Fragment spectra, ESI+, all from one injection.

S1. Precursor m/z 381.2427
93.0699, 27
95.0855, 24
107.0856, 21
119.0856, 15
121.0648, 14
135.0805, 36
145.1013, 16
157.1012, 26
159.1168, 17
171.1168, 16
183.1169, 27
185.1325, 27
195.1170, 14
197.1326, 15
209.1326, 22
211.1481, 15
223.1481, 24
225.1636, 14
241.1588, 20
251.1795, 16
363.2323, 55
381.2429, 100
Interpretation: The ion is C25H33O3+. (p = 0.99). Retention time: 4.4 min.
Peaks:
- 93.0699 = C7H9+
- 95.0855 = C7H11+
- 107.0856 = C8H11+
- 119.0856 = C9H11+
- 121.0648 = C8H9O+
- 135.0805 = C9H11O+
- 145.1013 = C11H13+
- 157.1012 = C12H13+
- 159.1168 = C12H15+
- 171.1168 = C13H15+
- 183.1169 = C14H15+ loss of C11H18O3
- 185.1325 = C14H17+ loss of C11H16O3
- 195.1170 = C15H15+ loss of C10H18O3
- 197.1326 = C15H17+ loss of C10H16O3
- 209.1326 = C16H17+ loss of C9H16O3
- 211.1481 = C16H19+ loss of C9H14O3
- 223.1481 = C17H19+ loss of C8H14O3
- 225.1636 = C17H21+ loss of C8H12O3
- 241.1588 = C17H21O+ loss of C8H12O2
- 251.1795 = C19H23+ loss of C6H10O3
- 363.2323 = C25H31O2+ loss of H2O
- 381.2429 = C25H33O3+ (precursor)

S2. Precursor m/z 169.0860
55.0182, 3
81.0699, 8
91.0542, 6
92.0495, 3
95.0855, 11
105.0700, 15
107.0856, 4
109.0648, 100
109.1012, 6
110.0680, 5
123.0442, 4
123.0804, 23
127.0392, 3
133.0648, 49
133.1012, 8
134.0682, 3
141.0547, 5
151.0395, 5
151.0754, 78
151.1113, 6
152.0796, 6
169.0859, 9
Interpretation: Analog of Terrein (CC=CC1=CC(=O)C(O)C1O); mass difference +14.0157, +CH2. Formula C9H12O3, [M+H]+. The link is tentative. Retention time: 4.5 min.
Peaks:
- 81.0699 = C6H9+ loss of C3H4O3
- 91.0542 = C7H7+ loss of C2H6O3
- 95.0855 = C7H11+ loss of C2H2O3
- 105.0700 = C8H9+ loss of CH2O2 + H2O
- 107.0856 = C8H11+ loss of CH2O3
- 109.0648 = C7H9O+ loss of C2H4O2
- 123.0804 = C8H11O+ loss of CH2O2
- 133.0648 = C9H9O+ loss of 2 H2O
- 151.0754 = C9H11O2+ loss of H2O
- 169.0859 = C9H13O3+ (precursor)

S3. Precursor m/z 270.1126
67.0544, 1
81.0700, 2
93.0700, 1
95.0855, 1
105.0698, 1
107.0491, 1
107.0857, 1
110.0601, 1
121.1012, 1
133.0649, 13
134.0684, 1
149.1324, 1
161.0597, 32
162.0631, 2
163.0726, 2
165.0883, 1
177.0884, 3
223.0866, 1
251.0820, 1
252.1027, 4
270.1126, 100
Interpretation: Likely formula C16H15NO3 ([M+H]+, ion C16H16NO3+). Likely class: Cinnamic acids and derivatives. (p = 0.97). Retention time: 4.5 min.
Peaks:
- 81.0700 = C6H9+ loss of C10H7NO3
- 110.0601 = C6H8NO+ loss of C10H8O2
- 133.0649 = C9H9O+ loss of C7H7NO2
- 161.0597 = C10H9O2+ loss of C6H7NO
- 252.1027 = C16H14NO2+ loss of H2O
- 270.1126 = C16H16NO3+ (precursor)

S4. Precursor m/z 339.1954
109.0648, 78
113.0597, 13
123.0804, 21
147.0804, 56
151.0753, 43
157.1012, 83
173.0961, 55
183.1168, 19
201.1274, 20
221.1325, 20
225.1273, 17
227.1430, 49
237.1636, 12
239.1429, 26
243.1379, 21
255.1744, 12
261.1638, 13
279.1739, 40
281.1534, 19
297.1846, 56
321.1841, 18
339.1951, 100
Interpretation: The ion is C22H27O3+. (p = 1.00). Retention time: 4.5 min.
Peaks:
- 109.0648 = C7H9O+
- 113.0597 = C6H9O2+
- 123.0804 = C8H11O+
- 147.0804 = C10H11O+ loss of C12H16O2
- 151.0753 = C9H11O2+ loss of C13H16O
- 157.1012 = C12H13+ loss of C10H14O3
- 173.0961 = C12H13O+ loss of C10H14O2
- 183.1168 = C14H15+ loss of C8H12O3
- 201.1274 = C14H17O+ loss of C8H10O2
- 221.1325 = C17H17+ loss of C5H10O3
- 225.1273 = C16H17O+ loss of C6H10O2
- 227.1430 = C16H19O+ loss of C6H8O2
- 237.1636 = C18H21+ loss of C4H6O3
- 239.1429 = C17H19O+ loss of C5H8O2
- 243.1379 = C16H19O2+ loss of C6H8O
- 255.1744 = C18H23O+ loss of C4H4O2
- 261.1638 = C20H21+ loss of C2H6O3
- 279.1739 = C20H23O+ loss of C2H4O2
- 281.1534 = C19H21O2+ loss of C3H6O
- 297.1846 = C20H25O2+ loss of C2H2O
- 321.1841 = C22H25O2+ loss of H2O
- 339.1951 = C22H27O3+ (precursor)

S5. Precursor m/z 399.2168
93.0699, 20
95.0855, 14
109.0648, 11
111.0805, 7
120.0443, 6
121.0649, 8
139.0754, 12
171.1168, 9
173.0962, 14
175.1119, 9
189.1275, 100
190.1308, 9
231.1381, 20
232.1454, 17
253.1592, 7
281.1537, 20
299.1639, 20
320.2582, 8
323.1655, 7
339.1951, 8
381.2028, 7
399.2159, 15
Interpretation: The ion is C24H31O5+. (p = 0.99). Retention time: 4.6 min.
Peaks:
- 93.0699 = C7H9+
- 95.0855 = C7H11+
- 109.0648 = C7H9O+
- 111.0805 = C7H11O+
- 121.0649 = C8H9O+
- 139.0754 = C8H11O2+
- 171.1168 = C13H15+
- 173.0962 = C12H13O+
- 175.1119 = C12H15O+
- 189.1275 = C13H17O+
- 231.1381 = C15H19O2+ loss of C9H12O3
- 232.1454 = C15H20O2+•
- 253.1592 = C18H21O+ loss of C6H10O4
- 281.1537 = C19H21O2+ loss of C5H10O3
- 299.1639 = C19H23O3+ loss of C5H8O2
- 323.1655 = C21H23O3+ loss of C3H8O2
- 339.1951 = C22H27O3+ loss of C2H4O2
- 399.2159 = C24H31O5+ (precursor)

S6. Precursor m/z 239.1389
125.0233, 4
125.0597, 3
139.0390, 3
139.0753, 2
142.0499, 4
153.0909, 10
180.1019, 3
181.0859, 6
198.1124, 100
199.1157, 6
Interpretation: Tentative composition C12H19N2O3+. (p = 0.87). Retention time: 4.7 min.
Peaks:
- 142.0499 = C6H8NO3+ loss of C6H11N
- 153.0909 = C9H13O2+ loss of C3H6N2O
- 181.0859 = C10H13O3+ loss of C2H6N2
- 198.1124 = C10H16NO3+ loss of C2H3N

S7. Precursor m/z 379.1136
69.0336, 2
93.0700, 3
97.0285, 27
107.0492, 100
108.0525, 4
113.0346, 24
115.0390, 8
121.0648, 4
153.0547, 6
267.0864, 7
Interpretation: Likely formula C17H18N2O8 ([M+H]+, ion C17H19N2O8+). (p = 0.98). Retention time: 4.7 min.
Peaks:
- 97.0285 = C5H5O2+
- 107.0492 = C7H7O+
- 113.0346 = C4H5N2O2+
- 121.0648 = C8H9O+
- 153.0547 = C8H9O3+
- 267.0864 = C13H15O6+ loss of C4H4N2O2

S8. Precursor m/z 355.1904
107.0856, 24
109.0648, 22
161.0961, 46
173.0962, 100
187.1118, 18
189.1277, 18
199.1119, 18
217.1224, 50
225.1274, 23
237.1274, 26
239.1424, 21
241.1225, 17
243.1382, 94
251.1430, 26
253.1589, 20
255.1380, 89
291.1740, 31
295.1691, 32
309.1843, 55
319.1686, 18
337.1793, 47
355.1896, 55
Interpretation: The ion is C22H27O4+. (p = 1.00). Retention time: 4.8 min.
Peaks:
- 107.0856 = C8H11+
- 109.0648 = C7H9O+
- 161.0961 = C11H13O+ loss of C11H14O3
- 173.0962 = C12H13O+ loss of C10H14O3
- 187.1118 = C13H15O+ loss of C9H12O3
- 189.1277 = C13H17O+ loss of C9H10O3
- 199.1119 = C14H15O+ loss of C8H12O3
- 217.1224 = C14H17O2+ loss of C8H10O2
- 225.1274 = C16H17O+ loss of C6H10O3
- 237.1274 = C17H17O+ loss of C5H10O3
- 239.1424 = C17H19O+ loss of C5H8O3
- 241.1225 = C16H17O2+ loss of C6H10O2
- 243.1382 = C16H19O2+ loss of C6H8O2
- 251.1430 = C18H19O+ loss of C4H8O3
- 253.1589 = C18H21O+ loss of C4H6O3
- 255.1380 = C17H19O2+ loss of C5H8O2
- 291.1740 = C21H23O+ loss of CH2O2 + H2O
- 295.1691 = C20H23O2+ loss of C2H4O2
- 309.1843 = C21H25O2+ loss of CH2O2
- 319.1686 = C22H23O2+ loss of 2 H2O
- 337.1793 = C22H25O3+ loss of H2O
- 355.1896 = C22H27O4+ (precursor)

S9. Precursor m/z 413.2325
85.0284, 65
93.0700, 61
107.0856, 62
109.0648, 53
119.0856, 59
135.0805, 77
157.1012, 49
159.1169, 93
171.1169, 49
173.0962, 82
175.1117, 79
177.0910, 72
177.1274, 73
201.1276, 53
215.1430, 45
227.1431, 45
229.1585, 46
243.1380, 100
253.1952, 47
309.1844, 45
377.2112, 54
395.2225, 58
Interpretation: The ion is C25H33O5+. (p = 1.00). Retention time: 4.9 min.
Peaks:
- 85.0284 = C4H5O2+
- 93.0700 = C7H9+
- 107.0856 = C8H11+
- 109.0648 = C7H9O+
- 119.0856 = C9H11+
- 135.0805 = C9H11O+
- 157.1012 = C12H13+
- 159.1169 = C12H15+
- 171.1169 = C13H15+
- 173.0962 = C12H13O+
- 175.1117 = C12H15O+
- 177.0910 = C11H13O2+
- 177.1274 = C12H17O+
- 201.1276 = C14H17O+
- 215.1430 = C15H19O+ loss of C10H14O4
- 227.1431 = C16H19O+ loss of C9H14O4
- 229.1585 = C16H21O+ loss of C9H12O4
- 243.1380 = C16H19O2+ loss of C9H14O3
- 253.1952 = C19H25+ loss of C6H8O5
- 309.1844 = C21H25O2+ loss of C4H8O3
- 377.2112 = C25H29O3+ loss of 2 H2O
- 395.2225 = C25H31O4+ loss of H2O

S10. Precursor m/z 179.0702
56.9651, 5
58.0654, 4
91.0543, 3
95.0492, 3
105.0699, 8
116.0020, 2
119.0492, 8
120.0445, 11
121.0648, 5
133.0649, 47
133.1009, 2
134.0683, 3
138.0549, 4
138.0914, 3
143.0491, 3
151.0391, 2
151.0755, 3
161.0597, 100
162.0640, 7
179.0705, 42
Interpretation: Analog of 5-Methylmellein (Cc1ccc(O)c2c1CC(C)OC2=O); mass difference -14.0157, -CH2. Formula C10H10O3, [M+H]+. Most simply one CH2 fewer (demethylated form or lower homolog), position undetermined. Treat the relationship as a lead only. Retention time: 4.9 min.
Peaks:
- 91.0543 = C7H7+ loss of C3H4O3
- 105.0699 = C8H9+ loss of C2H2O3
- 133.0649 = C9H9O+ loss of CH2O2
- 151.0755 = C9H11O2+ loss of CO
- 161.0597 = C10H9O2+ loss of H2O
- 179.0705 = C10H11O3+ (precursor)

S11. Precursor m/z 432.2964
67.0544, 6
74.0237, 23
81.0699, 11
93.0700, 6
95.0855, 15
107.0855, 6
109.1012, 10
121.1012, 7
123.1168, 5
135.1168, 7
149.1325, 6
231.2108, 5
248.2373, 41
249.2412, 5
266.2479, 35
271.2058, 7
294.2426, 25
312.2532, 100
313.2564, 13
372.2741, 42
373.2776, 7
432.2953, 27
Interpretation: Likely formula C22H41NO7 ([M+H]+, ion C22H42NO7+). (p = 0.99). Retention time: 5.0 min.
Peaks:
- 67.0544 = C5H7+
- 74.0237 = C2H4NO2+
- 81.0699 = C6H9+
- 93.0700 = C7H9+
- 95.0855 = C7H11+
- 107.0855 = C8H11+
- 109.1012 = C8H13+
- 121.1012 = C9H13+
- 123.1168 = C9H15+
- 135.1168 = C10H15+
- 149.1325 = C11H17+
- 231.2108 = C17H27+
- 248.2373 = C17H30N+ loss of C5H12O7
- 266.2479 = C17H32NO+ loss of C5H10O6
- 271.2058 = C19H27O+ loss of C3H15NO6
- 294.2426 = C18H32NO2+ loss of C4H10O5
- 312.2532 = C18H34NO3+ loss of C4H8O4
- 372.2741 = C20H38NO5+ loss of C2H4O2
- 432.2953 = C22H42NO7+ (precursor)

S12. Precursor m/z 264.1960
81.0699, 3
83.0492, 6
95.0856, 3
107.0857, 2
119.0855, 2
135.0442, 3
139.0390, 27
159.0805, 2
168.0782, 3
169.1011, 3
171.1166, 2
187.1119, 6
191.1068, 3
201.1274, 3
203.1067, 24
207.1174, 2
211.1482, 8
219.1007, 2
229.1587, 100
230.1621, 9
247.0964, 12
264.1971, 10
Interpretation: Likely formula C16H22O2 ([M+NH4]+, ion C16H26NO2+). (p = 0.96). Retention time: 5.0 min.
Peaks:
- 83.0492 = C5H7O+ loss of C11H19NO
- 187.1119 = C13H15O+ loss of C3H11NO
- 211.1482 = C16H19+ loss of 2 H2O + NH3
- 229.1587 = C16H21O+ loss of H2O + NH3
- 264.1971 = C16H26NO2+ (precursor)

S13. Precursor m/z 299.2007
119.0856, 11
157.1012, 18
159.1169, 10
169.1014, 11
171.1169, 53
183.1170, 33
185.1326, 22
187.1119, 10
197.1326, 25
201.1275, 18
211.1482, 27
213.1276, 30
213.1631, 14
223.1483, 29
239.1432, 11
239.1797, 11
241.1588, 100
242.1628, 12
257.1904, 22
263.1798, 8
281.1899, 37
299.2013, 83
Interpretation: The ion is C20H27O2+. (p = 1.00). Retention time: 5.2 min.
Peaks:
- 119.0856 = C9H11+ loss of C11H16O2
- 157.1012 = C12H13+ loss of C8H14O2
- 159.1169 = C12H15+ loss of C8H12O2
- 169.1014 = C13H13+ loss of C7H14O2
- 171.1169 = C13H15+ loss of C7H12O2
- 183.1170 = C14H15+ loss of C6H12O2
- 185.1326 = C14H17+ loss of C6H10O2
- 187.1119 = C13H15O+ loss of C7H12O
- 197.1326 = C15H17+ loss of C5H10O2
- 201.1275 = C14H17O+ loss of C6H10O
- 211.1482 = C16H19+ loss of C4H8O2
- 213.1276 = C15H17O+ loss of C5H10O
- 213.1631 = C16H21+ loss of C4H6O2
- 223.1483 = C17H19+ loss of C3H8O2
- 239.1432 = C17H19O+ loss of C3H8O
- 239.1797 = C18H23+ loss of C2H4O2
- 241.1588 = C17H21O+ loss of C3H6O
- 257.1904 = C18H25O+ loss of C2H2O
- 263.1798 = C20H23+ loss of 2 H2O
- 281.1899 = C20H25O+ loss of H2O
- 299.2013 = C20H27O2+ (precursor)

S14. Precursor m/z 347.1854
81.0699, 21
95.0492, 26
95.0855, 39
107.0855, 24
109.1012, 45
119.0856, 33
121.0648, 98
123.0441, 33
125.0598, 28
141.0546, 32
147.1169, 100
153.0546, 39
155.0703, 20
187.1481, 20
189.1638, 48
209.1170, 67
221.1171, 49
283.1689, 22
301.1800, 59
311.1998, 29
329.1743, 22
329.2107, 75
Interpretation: The ion is C20H27O5+. (p = 1.00). Retention time: 5.2 min.
Peaks:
- 81.0699 = C6H9+
- 95.0492 = C6H7O+
- 95.0855 = C7H11+
- 107.0855 = C8H11+
- 109.1012 = C8H13+
- 119.0856 = C9H11+
- 121.0648 = C8H9O+
- 123.0441 = C7H7O2+
- 125.0598 = C7H9O2+
- 141.0546 = C7H9O3+
- 147.1169 = C11H15+
- 153.0546 = C8H9O3+ loss of C12H18O2
- 155.0703 = C8H11O3+ loss of C12H16O2
- 187.1481 = C14H19+ loss of C6H8O5
- 189.1638 = C14H21+ loss of C6H6O5
- 209.1170 = C12H17O3+ loss of C8H10O2
- 221.1171 = C13H17O3+ loss of C7H10O2
- 283.1689 = C19H23O2+ loss of CH2O2 + H2O
- 301.1800 = C19H25O3+ loss of CH2O2
- 329.1743 = C20H25O4+ loss of H2O

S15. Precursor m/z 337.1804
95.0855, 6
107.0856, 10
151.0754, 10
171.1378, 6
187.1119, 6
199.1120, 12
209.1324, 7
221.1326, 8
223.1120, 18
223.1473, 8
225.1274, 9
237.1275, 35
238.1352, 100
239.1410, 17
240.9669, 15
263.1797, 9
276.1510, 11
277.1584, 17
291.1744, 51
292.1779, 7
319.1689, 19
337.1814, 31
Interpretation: The ion is C22H25O3+. (p = 0.99). Retention time: 5.2 min.
Peaks:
- 95.0855 = C7H11+
- 107.0856 = C8H11+
- 151.0754 = C9H11O2+ loss of C13H14O
- 171.1378 = C10H19O2+ loss of C12H6O
- 187.1119 = C13H15O+ loss of C9H10O2
- 199.1120 = C14H15O+ loss of C8H10O2
- 209.1324 = C16H17+ loss of C6H8O3
- 221.1326 = C17H17+ loss of C5H8O3
- 223.1120 = C16H15O+ loss of C6H10O2
- 223.1473 = C17H19+ loss of C5H6O3
- 225.1274 = C16H17O+ loss of C6H8O2
- 237.1275 = C17H17O+ loss of C5H8O2
- 238.1352 = C17H18O+•
- 263.1797 = C20H23+ loss of C2H2O3
- 276.1510 = C20H20O+•
- 277.1584 = C20H21O+ loss of C2H4O2
- 291.1744 = C21H23O+ loss of CH2O2
- 319.1689 = C22H23O2+ loss of H2O
- 337.1814 = C22H25O3+ (precursor)

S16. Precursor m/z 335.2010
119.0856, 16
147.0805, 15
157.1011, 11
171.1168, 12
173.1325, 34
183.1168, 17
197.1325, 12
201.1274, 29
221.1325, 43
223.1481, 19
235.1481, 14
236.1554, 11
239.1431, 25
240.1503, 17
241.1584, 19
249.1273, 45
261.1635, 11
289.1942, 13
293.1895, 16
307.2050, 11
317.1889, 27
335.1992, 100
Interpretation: Level 4: C23H27O2+. Retention time: 5.3 min.
Peaks:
- 119.0856 = C9H11+
- 147.0805 = C10H11O+ loss of C13H16O
- 157.1011 = C12H13+ loss of C11H14O2
- 171.1168 = C13H15+ loss of C10H12O2
- 173.1325 = C13H17+ loss of C10H10O2
- 183.1168 = C14H15+ loss of C9H12O2
- 197.1325 = C15H17+ loss of C8H10O2
- 201.1274 = C14H17O+ loss of C9H10O
- 221.1325 = C17H17+ loss of C6H10O2
- 223.1481 = C17H19+ loss of C6H8O2
- 235.1481 = C18H19+ loss of C5H8O2
- 236.1554 = C18H20+•
- 239.1431 = C17H19O+ loss of C6H8O
- 240.1503 = C17H20O+•
- 241.1584 = C17H21O+ loss of C6H6O
- 249.1273 = C18H17O+ loss of C5H10O
- 261.1635 = C20H21+ loss of C3H6O2
- 289.1942 = C22H25+ loss of CH2O2
- 293.1895 = C21H25O+ loss of C2H2O
- 307.2050 = C22H27O+ loss of CO
- 317.1889 = C23H25O+ loss of H2O
- 335.1992 = C23H27O2+ (precursor)

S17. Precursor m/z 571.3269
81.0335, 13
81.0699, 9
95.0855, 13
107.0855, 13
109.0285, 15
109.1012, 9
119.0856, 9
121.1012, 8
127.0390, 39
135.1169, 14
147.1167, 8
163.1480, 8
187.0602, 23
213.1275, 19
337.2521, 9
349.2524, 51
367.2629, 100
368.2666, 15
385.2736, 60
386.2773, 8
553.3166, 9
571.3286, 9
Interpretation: Tentative composition C33H47O8+. (p = 0.85). Retention time: 5.3 min.
Peaks:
- 81.0335 = C5H5O+
- 81.0699 = C6H9+
- 95.0855 = C7H11+
- 107.0855 = C8H11+
- 109.0285 = C6H5O2+
- 109.1012 = C8H13+
- 119.0856 = C9H11+
- 121.1012 = C9H13+
- 127.0390 = C6H7O3+
- 135.1169 = C10H15+
- 147.1167 = C11H15+
- 163.1480 = C12H19+
- 187.0602 = C8H11O5+
- 213.1275 = C15H17O+
- 337.2521 = C24H33O+
- 349.2524 = C25H33O+
- 367.2629 = C25H35O2+
- 385.2736 = C25H37O3+ loss of C8H10O5
- 553.3166 = C33H45O7+ loss of H2O
- 571.3286 = C33H47O8+ (precursor)

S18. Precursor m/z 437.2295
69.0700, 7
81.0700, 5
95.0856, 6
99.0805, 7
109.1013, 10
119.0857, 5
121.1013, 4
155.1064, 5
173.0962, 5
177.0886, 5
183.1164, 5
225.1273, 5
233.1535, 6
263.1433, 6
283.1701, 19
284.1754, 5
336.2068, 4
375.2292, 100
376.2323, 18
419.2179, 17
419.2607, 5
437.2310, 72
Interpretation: Likely formula C25H34O5 ([M+Na]+, ion C25H34NaO5+). (p = 0.93). Retention time: 5.4 min.
Peaks:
- 69.0700 = C5H9+
- 81.0700 = C6H9+
- 95.0856 = C7H11+
- 99.0805 = C6H11O+
- 109.1013 = C8H13+
- 119.0857 = C9H11+
- 121.1013 = C9H13+
- 155.1064 = C9H15O2+
- 173.0962 = C12H13O+
- 177.0886 = C9H14NaO2+
- 183.1164 = C14H15+
- 225.1273 = C16H17O+
- 233.1535 = C15H21O2+
- 263.1433 = C19H19O+ loss of C6H15NaO4
- 283.1701 = C19H23O2+ loss of C6H11NaO3
- 375.2292 = C24H32NaO2+ loss of CH2O3
- 419.2179 = C25H32NaO4+ loss of H2O
- 437.2310 = C25H34NaO5+ (precursor)

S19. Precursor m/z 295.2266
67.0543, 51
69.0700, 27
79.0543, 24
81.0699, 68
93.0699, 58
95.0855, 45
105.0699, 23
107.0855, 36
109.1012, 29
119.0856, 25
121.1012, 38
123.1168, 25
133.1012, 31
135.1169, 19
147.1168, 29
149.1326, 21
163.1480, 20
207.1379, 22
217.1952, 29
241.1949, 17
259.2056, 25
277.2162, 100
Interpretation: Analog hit: FA 18:3 | [M+H-H2O]+ | delta +34.0055 | +H2O2. Ion formula C18H31O3+. Reads as two hydroxyls across a double bond. The link is tentative. Retention time: 5.4 min.
Peaks:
- 67.0543 = C5H7+
- 69.0700 = C5H9+
- 79.0543 = C6H7+
- 81.0699 = C6H9+
- 93.0699 = C7H9+
- 95.0855 = C7H11+
- 105.0699 = C8H9+ loss of C10H22O3
- 107.0855 = C8H11+ loss of C10H20O3
- 109.1012 = C8H13+ loss of C10H18O3
- 119.0856 = C9H11+ loss of C9H20O3
- 121.1012 = C9H13+ loss of C9H18O3
- 123.1168 = C9H15+ loss of C9H16O3
- 133.1012 = C10H13+ loss of C8H18O3
- 135.1169 = C10H15+ loss of C8H16O3
- 147.1168 = C11H15+ loss of C7H16O3
- 149.1326 = C11H17+ loss of C7H14O3
- 163.1480 = C12H19+ loss of C6H12O3
- 207.1379 = C13H19O2+ loss of C5H12O
- 217.1952 = C16H25+ loss of C2H6O3
- 277.2162 = C18H29O2+ loss of H2O

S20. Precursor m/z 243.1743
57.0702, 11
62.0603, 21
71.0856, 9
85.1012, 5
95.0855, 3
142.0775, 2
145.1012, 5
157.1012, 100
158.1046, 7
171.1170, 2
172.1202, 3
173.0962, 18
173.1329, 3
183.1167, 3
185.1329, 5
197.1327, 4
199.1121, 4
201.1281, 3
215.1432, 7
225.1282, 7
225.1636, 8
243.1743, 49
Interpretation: The ion is C17H23O+. (p = 1.00). Retention time: 5.4 min.
Peaks:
- 57.0702 = C4H9+ loss of C13H14O
- 71.0856 = C5H11+ loss of C12H12O
- 85.1012 = C6H13+ loss of C11H10O
- 145.1012 = C11H13+ loss of C6H10O
- 157.1012 = C12H13+ loss of C5H10O
- 173.0962 = C12H13O+ loss of C5H10
- 185.1329 = C14H17+ loss of C3H6O
- 215.1432 = C15H19O+ loss of C2H4
- 225.1636 = C17H21+ loss of H2O
- 243.1743 = C17H23O+ (precursor)

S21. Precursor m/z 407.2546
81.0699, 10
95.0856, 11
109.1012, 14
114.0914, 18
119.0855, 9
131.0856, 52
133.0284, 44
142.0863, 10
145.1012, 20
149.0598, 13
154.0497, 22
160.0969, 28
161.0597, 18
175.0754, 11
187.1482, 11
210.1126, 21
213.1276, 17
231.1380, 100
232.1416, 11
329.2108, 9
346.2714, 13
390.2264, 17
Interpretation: The ion is C22H35N2O5+. (p = 0.98). Retention time: 5.6 min.
Peaks:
- 81.0699 = C6H9+
- 95.0856 = C7H11+
- 109.1012 = C8H13+
- 114.0914 = C6H12NO+
- 119.0855 = C9H11+
- 131.0856 = C10H11+
- 133.0284 = C8H5O2+
- 142.0863 = C7H12NO2+
- 145.1012 = C11H13+
- 149.0598 = C9H9O2+
- 154.0497 = C7H8NO3+
- 160.0969 = C7H14NO3+
- 161.0597 = C10H9O2+
- 175.0754 = C11H11O2+
- 187.1482 = C14H19+
- 210.1126 = C11H16NO3+ loss of C11H19NO2
- 213.1276 = C15H17O+ loss of C7H18N2O4
- 231.1380 = C15H19O2+ loss of C7H16N2O3
- 329.2108 = C21H29O3+ loss of CH6N2O2
- 390.2264 = C22H32NO5+ loss of NH3

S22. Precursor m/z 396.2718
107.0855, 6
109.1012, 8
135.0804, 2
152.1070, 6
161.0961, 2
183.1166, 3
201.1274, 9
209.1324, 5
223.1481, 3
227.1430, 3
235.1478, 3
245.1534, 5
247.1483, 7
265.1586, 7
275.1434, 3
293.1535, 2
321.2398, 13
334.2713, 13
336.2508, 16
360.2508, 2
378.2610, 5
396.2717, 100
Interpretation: Likely formula C20H39NO5 ([M+Na]+, ion C20H39NNaO5+). (p = 0.99). Retention time: 5.6 min.
Peaks:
- 107.0855 = C8H11+
- 109.1012 = C8H13+
- 135.0804 = C9H11O+
- 152.1070 = C9H14NO+
- 161.0961 = C11H13O+
- 183.1166 = C14H15+
- 201.1274 = C14H17O+ loss of C6H22NNaO4
- 209.1324 = C16H17+ loss of C4H22NNaO5
- 321.2398 = C18H34NaO3+ loss of C2H5NO2
- 334.2713 = C19H37NNaO2+ loss of CH2O3
- 336.2508 = C18H35NNaO3+ loss of C2H4O2
- 378.2610 = C20H37NNaO4+ loss of H2O
- 396.2717 = C20H39NNaO5+ (precursor)

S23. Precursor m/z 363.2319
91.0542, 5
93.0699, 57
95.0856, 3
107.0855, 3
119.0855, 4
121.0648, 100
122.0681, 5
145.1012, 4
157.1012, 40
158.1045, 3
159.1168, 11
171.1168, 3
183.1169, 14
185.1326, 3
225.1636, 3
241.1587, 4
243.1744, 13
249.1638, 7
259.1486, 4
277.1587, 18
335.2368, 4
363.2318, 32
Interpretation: Tentative composition C25H31O2+. (p = 0.52). Retention time: 5.6 min.
Peaks:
- 91.0542 = C7H7+
- 93.0699 = C7H9+
- 121.0648 = C8H9O+
- 157.1012 = C12H13+
- 159.1168 = C12H15+
- 183.1169 = C14H15+ loss of C11H16O2
- 241.1587 = C17H21O+ loss of C8H10O
- 243.1744 = C17H23O+ loss of C8H8O
- 249.1638 = C19H21+ loss of C6H10O2
- 277.1587 = C20H21O+ loss of C5H10O
- 335.2368 = C24H31O+ loss of CO
- 363.2318 = C25H31O2+ (precursor)

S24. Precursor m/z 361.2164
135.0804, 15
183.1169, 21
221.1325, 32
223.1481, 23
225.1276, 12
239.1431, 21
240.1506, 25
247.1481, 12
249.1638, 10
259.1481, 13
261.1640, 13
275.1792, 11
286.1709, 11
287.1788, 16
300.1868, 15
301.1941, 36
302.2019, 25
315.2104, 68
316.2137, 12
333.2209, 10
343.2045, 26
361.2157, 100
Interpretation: Tentative composition C25H29O2+. (p = 0.78). Retention time: 5.7 min.
Peaks:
- 135.0804 = C9H11O+
- 183.1169 = C14H15+ loss of C11H14O2
- 221.1325 = C17H17+ loss of C8H12O2
- 223.1481 = C17H19+ loss of C8H10O2
- 225.1276 = C16H17O+ loss of C9H12O
- 239.1431 = C17H19O+ loss of C8H10O
- 240.1506 = C17H20O+•
- 247.1481 = C19H19+ loss of C6H10O2
- 249.1638 = C19H21+ loss of C6H8O2
- 259.1481 = C20H19+ loss of C5H10O2
- 261.1640 = C20H21+ loss of C5H8O2
- 275.1792 = C21H23+ loss of C4H6O2
- 286.1709 = C22H22+•
- 287.1788 = C22H23+ loss of C3H6O2
- 300.1868 = C23H24+•
- 301.1941 = C23H25+ loss of C2H4O2
- 302.2019 = C23H26+•
- 315.2104 = C24H27+ loss of CH2O2
- 333.2209 = C24H29O+ loss of CO
- 343.2045 = C25H27O+ loss of H2O
- 361.2157 = C25H29O2+ (precursor)

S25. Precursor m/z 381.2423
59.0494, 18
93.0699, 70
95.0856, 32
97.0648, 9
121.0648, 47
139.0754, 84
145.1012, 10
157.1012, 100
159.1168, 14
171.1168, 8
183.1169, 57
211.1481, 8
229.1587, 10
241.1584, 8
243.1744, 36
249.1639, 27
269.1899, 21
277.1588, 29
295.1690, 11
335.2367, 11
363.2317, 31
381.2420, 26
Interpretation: The ion is C25H33O3+. (p = 0.99). Retention time: 5.8 min.
Peaks:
- 59.0494 = C3H7O+
- 93.0699 = C7H9+
- 95.0856 = C7H11+
- 97.0648 = C6H9O+
- 121.0648 = C8H9O+
- 139.0754 = C8H11O2+
- 145.1012 = C11H13+
- 157.1012 = C12H13+
- 159.1168 = C12H15+
- 171.1168 = C13H15+
- 183.1169 = C14H15+ loss of C11H18O3
- 211.1481 = C16H19+ loss of C9H14O3
- 229.1587 = C16H21O+ loss of C9H12O2
- 241.1584 = C17H21O+ loss of C8H12O2
- 243.1744 = C17H23O+ loss of C8H10O2
- 249.1639 = C19H21+ loss of C6H12O3
- 269.1899 = C19H25O+ loss of C6H8O2
- 277.1588 = C20H21O+ loss of C5H12O2
- 295.1690 = C20H23O2+ loss of C5H10O
- 335.2367 = C24H31O+ loss of CH2O2
- 363.2317 = C25H31O2+ loss of H2O
- 381.2420 = C25H33O3+ (precursor)

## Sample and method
Sample origin: Alternaria
Acquired on: Q Exactive
This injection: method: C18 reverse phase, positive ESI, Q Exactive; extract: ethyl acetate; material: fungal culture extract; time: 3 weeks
Title: Chemical and Genetic Fungal Diversity
